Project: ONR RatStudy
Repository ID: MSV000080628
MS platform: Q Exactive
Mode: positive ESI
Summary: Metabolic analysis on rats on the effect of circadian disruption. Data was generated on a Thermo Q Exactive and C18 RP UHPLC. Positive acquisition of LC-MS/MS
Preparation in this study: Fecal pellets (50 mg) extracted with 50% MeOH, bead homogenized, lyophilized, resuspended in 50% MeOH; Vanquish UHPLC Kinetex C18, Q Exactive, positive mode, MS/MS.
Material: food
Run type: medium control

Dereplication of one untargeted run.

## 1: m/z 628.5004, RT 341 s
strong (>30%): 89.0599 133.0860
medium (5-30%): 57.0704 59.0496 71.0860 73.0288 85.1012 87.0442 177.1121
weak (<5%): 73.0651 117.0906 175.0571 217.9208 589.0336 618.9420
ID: Likely formula C32H66O10 ([M+NH4]+, ion C32H70NO10+). Class: Organooxygen compounds.
Peaks:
- 57.0704 = C4H9+
- 59.0496 = C3H7O+
- 71.0860 = C5H11+
- 73.0288 = C3H5O2+
- 73.0651 = C4H9O+
- 85.1012 = C6H13+
- 87.0442 = C4H7O2+
- 89.0599 = C4H9O2+
- 117.0906 = C6H13O2+
- 133.0860 = C6H13O3+
- 177.1121 = C8H17O4+
Possible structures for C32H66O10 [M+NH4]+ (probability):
- CCCCCCCCCCCCCCOCCOCCOCCOCCOCCOCCOCCOCCOCCO, p=50%
- none of these, p=50%

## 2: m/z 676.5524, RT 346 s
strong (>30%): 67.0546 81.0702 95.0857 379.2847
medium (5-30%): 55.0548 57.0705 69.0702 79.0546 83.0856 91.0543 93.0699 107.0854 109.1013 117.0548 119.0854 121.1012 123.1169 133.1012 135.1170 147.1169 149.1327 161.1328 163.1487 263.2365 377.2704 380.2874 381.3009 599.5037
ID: Ion formula probably C41H74NO6+.
Peaks:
- 55.0548 = C4H7+
- 57.0705 = C4H9+
- 67.0546 = C5H7+
- 69.0702 = C5H9+
- 79.0546 = C6H7+
- 81.0702 = C6H9+
- 83.0856 = C6H11+
- 91.0543 = C7H7+
- 93.0699 = C7H9+
- 95.0857 = C7H11+
- 107.0854 = C8H11+
- 109.1013 = C8H13+
- 117.0548 = C5H9O3+
- 119.0854 = C9H11+
- 121.1012 = C9H13+
- 123.1169 = C9H15+
- 133.1012 = C10H13+
- 135.1170 = C10H15+
- 147.1169 = C11H15+
- 149.1327 = C11H17+
- 161.1328 = C12H17+
- 163.1487 = C12H19+
- 263.2365 = C18H31O+
- 377.2704 = C23H37O4+
- 379.2847 = C23H39O4+
- 381.3009 = C23H41O4+
- 599.5037 = C39H67O4+ (C2H7NO2 lost)

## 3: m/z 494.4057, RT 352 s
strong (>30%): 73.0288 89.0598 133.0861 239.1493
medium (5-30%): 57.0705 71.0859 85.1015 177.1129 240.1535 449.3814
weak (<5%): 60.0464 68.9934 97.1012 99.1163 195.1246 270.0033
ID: Likely formula C26H52O7 ([M+NH4]+, ion C26H56NO7+).
Peaks:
- 57.0705 = C4H9+
- 71.0859 = C5H11+
- 73.0288 = C3H5O2+
- 85.1015 = C6H13+
- 239.1493 = C10H23O6+
- 449.3814 = C25H53O6+ (CH3NO lost)
Possible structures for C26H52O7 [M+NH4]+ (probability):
- CCCCCCCCCCCCCCCOCCOCCOCCOCCOCCOC=O (in silico), p=9%
- CCCCCCCCCCCCCCCC(=O)OCCOCCOCCOCCOCCO, p=5%
- none of these, p=86%

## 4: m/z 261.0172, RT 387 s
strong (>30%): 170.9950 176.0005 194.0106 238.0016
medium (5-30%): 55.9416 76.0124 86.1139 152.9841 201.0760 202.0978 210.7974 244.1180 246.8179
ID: Unknown.

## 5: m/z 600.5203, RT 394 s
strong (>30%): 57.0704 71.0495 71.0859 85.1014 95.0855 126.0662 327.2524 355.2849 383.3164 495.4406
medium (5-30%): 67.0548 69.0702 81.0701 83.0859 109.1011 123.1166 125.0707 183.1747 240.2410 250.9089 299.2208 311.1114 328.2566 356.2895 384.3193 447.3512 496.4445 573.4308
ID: Ion formula probably C35H70NO6+.
Peaks:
- 57.0704 = C4H9+
- 67.0548 = C5H7+
- 69.0702 = C5H9+
- 71.0495 = C4H7O+
- 71.0859 = C5H11+
- 81.0701 = C6H9+
- 83.0859 = C6H11+
- 85.1014 = C6H13+
- 95.0855 = C7H11+
- 109.1011 = C8H13+
- 123.1166 = C9H15+
- 183.1747 = C12H23O+
- 299.2208 = C17H31O4+
- 327.2524 = C19H35O4+
- 355.2849 = C21H39O4+
- 383.3164 = C23H43O4+
- 495.4406 = C31H59O4+ (C4H11NO2 lost)
